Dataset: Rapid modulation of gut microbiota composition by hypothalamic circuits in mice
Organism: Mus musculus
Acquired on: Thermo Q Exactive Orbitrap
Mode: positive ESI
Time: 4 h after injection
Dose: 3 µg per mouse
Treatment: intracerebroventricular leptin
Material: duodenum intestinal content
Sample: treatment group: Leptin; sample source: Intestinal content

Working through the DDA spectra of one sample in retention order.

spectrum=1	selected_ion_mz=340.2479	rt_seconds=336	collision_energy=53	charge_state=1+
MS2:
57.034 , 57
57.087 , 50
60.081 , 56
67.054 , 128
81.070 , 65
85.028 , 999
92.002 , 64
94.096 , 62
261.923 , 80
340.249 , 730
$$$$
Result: Fragments: 85.028 C4H5O2+, 67.054 C5H7+. Ion formula C19H34NO4+; adduct and structure open. Likely class: Fatty Acyls. Confidence 1.00.

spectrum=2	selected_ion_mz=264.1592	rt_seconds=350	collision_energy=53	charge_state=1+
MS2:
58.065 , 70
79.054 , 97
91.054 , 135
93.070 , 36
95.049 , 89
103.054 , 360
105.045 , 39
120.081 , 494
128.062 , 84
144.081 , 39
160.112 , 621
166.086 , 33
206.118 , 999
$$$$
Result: Ion formula C15H22NO3+; adduct and structure open. Likely class: Carboxylic acids and derivatives. Confidence 0.99.

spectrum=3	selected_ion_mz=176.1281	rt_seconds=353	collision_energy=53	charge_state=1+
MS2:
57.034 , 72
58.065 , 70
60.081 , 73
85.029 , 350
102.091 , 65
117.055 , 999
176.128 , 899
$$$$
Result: Fragments: 117.055 C5H9O3+, 85.029 C4H5O2+, 60.081 C3H10N+. Ion formula C8H18NO3+; adduct and structure open. Confidence 1.00.

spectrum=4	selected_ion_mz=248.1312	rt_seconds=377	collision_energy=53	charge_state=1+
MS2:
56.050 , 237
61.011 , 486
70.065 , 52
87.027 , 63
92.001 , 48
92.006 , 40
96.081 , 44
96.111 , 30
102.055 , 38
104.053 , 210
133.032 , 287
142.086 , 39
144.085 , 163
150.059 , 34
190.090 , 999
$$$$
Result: Ion C11H22NO3S+, likely [M+H]+ of C11H21NO3S; structure open. Likely class: Carboxylic acids and derivatives. Confidence 0.78.

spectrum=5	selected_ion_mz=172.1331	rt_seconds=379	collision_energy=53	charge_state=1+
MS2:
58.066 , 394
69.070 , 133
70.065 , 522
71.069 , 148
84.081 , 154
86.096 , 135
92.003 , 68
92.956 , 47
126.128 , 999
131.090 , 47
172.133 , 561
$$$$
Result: Ion formula C9H18NO2+; adduct and structure open. Likely class: Carboxylic acids and derivatives. Confidence 1.00.

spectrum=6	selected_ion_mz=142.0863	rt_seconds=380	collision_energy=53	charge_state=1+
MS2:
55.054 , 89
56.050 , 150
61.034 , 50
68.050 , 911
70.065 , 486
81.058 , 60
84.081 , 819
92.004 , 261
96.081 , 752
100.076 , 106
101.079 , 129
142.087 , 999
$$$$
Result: Ion formula C7H12NO2+; adduct and structure open. Confidence 1.00.

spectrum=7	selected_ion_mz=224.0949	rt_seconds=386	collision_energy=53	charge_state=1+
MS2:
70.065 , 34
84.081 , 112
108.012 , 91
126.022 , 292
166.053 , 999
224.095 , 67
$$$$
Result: C8H18NO4S+ fits the precursor and fragments; [M+H]+ of C8H17NO4S. Structure not assigned.

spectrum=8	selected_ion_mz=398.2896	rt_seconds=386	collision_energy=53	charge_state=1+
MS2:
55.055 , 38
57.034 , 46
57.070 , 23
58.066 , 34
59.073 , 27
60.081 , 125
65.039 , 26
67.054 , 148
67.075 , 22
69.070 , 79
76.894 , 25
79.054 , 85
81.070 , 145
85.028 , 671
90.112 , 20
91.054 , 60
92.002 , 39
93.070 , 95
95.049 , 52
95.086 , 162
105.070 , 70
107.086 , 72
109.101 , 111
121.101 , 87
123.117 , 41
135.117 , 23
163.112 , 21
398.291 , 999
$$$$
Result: Fragments are those of a acylcarnitine. Mass fits CAR 15:2;O, C22H39NO5, as [M+H]+.

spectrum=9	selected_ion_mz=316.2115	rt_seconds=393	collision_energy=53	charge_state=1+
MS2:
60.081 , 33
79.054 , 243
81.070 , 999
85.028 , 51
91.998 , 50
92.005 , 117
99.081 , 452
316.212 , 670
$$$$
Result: Assigned ions: 99.081 C6H11O+, 91.998 CH2NO4+, 85.028 C4H5O2+, 81.070 C6H9+, 79.054 C6H7+. Ion formula C16H30NO5+; adduct and structure open. Confidence 0.99.

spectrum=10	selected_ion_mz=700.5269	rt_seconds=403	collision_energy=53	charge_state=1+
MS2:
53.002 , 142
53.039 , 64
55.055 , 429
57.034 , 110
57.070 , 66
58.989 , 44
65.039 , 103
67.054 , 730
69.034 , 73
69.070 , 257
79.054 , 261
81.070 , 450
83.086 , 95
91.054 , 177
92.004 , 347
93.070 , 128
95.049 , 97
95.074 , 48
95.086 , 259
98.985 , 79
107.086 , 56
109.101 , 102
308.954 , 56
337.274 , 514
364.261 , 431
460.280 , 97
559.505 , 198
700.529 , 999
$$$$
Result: Peaks explained: 337.274 C21H37O3+, 81.070 C6H9+, 67.054 C5H7+. Ion C39H75NO7P+, likely [M+H]+ of C39H74NO7P; structure open. Likely class: Glycerophospholipids. Confidence 0.95.

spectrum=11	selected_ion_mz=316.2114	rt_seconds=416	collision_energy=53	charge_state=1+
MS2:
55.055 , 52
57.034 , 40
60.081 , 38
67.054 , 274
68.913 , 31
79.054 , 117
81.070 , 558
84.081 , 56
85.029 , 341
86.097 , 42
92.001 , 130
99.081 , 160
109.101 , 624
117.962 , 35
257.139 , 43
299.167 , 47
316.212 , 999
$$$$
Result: CAR 9:1;O, C16H29NO5, [M+H]+; acylcarnitine by its class-specific fragments. Only the carbons, unsaturation and extra oxygens of the chain are known.

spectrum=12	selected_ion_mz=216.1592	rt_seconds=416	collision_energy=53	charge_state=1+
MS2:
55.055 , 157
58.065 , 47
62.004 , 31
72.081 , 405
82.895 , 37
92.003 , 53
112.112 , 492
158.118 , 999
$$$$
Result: Ion formula C11H22NO3+; adduct and structure open. Likely class: Carboxylic acids and derivatives. Confidence 1.00.

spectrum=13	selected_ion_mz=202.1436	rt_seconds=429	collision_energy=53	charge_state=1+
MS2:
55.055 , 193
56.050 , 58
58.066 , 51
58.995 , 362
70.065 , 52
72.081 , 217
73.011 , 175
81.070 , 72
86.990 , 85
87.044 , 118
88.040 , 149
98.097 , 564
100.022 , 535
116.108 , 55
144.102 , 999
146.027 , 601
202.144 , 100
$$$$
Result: Ion C10H20NO3+, likely [M+H]+ of C10H19NO3; structure open. Likely class: Carboxylic acids and derivatives. Confidence 0.94.

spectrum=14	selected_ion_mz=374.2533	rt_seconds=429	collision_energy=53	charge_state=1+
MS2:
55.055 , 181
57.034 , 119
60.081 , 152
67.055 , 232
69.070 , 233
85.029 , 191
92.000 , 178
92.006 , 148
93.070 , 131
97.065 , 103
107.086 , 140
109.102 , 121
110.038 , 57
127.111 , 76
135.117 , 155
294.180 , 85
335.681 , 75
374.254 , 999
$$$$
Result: Peaks explained: 85.029 C4H5O2+, 69.070 C5H9+, 67.055 C5H7+. [M+H]+ of CAR 12:1;O2, C19H35NO6 (rule-based lipid annotation).

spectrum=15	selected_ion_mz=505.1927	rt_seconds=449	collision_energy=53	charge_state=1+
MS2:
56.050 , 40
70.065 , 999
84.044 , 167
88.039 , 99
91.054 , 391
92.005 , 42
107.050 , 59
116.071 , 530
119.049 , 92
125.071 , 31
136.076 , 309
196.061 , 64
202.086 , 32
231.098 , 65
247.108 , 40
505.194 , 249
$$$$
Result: Ion C23H29N4O9+, likely [M+H]+ of C23H28N4O9; structure open. Likely class: Polypeptides. Confidence 0.95.
Candidates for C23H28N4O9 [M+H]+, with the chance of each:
- O=C(O)CC(NC(=O)C(Cc1ccc(O)cc1)NC(=O)C1CCC(=O)N1)C(=O)N1CCCC1C(=O)O (in silico): 20%
- none of these: 80%

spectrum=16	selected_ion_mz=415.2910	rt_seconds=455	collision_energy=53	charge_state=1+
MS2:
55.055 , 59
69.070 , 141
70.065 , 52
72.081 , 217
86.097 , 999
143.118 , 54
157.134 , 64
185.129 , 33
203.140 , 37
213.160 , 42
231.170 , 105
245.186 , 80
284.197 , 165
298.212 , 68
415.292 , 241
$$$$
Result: Ion C20H39N4O5+, likely [M+H]+ of C20H38N4O5; structure open. Likely class: Polypeptides. Confidence 0.96.
Candidates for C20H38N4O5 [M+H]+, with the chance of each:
- CCC(C)C(NC(=O)C(NC(=O)C(NC(=O)C(C)N)C(C)CC)C(C)C)C(=O)O (in silico): 7%
- CCC(C)C(NC(=O)C(C)N)C(=O)NC(C(=O)NC(CC(C)C)C(=O)O)C(C)C (in silico): 3%
- none of these: 90%

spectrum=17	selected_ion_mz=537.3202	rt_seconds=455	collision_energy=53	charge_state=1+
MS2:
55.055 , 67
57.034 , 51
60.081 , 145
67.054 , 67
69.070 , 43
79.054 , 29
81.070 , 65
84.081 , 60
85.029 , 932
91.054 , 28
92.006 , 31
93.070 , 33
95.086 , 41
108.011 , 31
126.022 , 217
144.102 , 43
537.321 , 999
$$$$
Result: Fragments: 126.022 C2H8NO3S+, 85.029 C4H5O2+, 60.081 C3H10N+. Ion formula C25H49N2O8S+; adduct and structure open. Likely class: Fatty Acyls. Confidence 0.99.

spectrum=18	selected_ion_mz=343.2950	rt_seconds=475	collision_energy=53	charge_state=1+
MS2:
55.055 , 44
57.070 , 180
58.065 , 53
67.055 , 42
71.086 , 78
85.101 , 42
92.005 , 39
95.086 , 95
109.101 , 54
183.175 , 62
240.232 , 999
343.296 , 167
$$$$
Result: Neutral formula C19H38N2O3 ([M+H]+); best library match Lauramidopropyl betaine, SMILES [O-]C(=O)C[N+](C)(C)CCCNC(=O)CCCCCCCCCCC. Chain, branch and double-bond positions are not determined. Compound class: Carboxylic acids and derivatives.
